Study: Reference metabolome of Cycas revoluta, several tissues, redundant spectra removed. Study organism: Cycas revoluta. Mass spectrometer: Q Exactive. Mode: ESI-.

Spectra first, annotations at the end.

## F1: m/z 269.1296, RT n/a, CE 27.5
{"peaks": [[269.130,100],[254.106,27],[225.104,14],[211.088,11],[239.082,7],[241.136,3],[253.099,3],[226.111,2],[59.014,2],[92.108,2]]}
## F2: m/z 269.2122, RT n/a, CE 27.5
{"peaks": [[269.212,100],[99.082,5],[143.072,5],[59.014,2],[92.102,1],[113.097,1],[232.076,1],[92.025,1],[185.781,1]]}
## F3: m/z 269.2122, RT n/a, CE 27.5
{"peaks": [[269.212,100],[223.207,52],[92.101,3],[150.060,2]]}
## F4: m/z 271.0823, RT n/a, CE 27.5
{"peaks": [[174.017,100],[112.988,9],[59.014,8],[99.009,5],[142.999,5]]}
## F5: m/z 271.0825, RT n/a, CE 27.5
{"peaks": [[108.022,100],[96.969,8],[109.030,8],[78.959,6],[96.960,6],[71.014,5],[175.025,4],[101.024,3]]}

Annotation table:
F1 (269.1296): Likely formula C16H18N2O2 ([M-H]-, ion C16H17N2O2-).
Peak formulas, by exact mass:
m/z 59.014 C2H3O2-
m/z 211.088 C13H11N2O- loss of C3H6O
m/z 225.104 C14H13N2O- loss of C2H4O
m/z 239.082 C14H11N2O2- loss of C2H6
m/z 241.136 C15H17N2O- loss of CO
m/z 253.099 C15H13N2O2- loss of CH4
m/z 254.106 C15H14N2O2-•
m/z 269.130 C16H17N2O2- (precursor)
F2 (269.2122): The ion is C16H29O3-.
Peak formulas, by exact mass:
m/z 59.014 C2H3O2-
m/z 99.082 C6H11O-
m/z 113.097 C7H13O-
m/z 143.072 C7H11O3-
m/z 269.212 C16H29O3- (precursor)
F3 (269.2122): The ion is C16H29O3-.
Peak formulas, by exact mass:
m/z 223.207 C15H27O- loss of CH2O2
m/z 269.212 C16H29O3- (precursor)
F4 (271.0823): Likely formula C12H16O7 ([M-H]-, ion C12H15O7-).
Peak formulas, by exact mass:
m/z 59.014 C2H3O2-
m/z 99.009 C4H3O3-
m/z 112.988 C4HO4-
m/z 142.999 C5H3O5-
m/z 174.017 C6H6O6-•
F5 (271.0825): [M-H]- of Arbutin (C12H16O7); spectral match. C(O)C1OC(Oc2ccc(O)cc2)C(O)C(O)C1O A positional isomer or stereoisomer could give the same spectrum. Compound class: Organic oxygen compounds / Organooxygen compounds.
Peak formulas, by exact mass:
m/z 71.014 C3H3O2-
m/z 101.024 C4H5O3-
m/z 108.022 C6H4O2-•
m/z 109.030 C6H5O2-
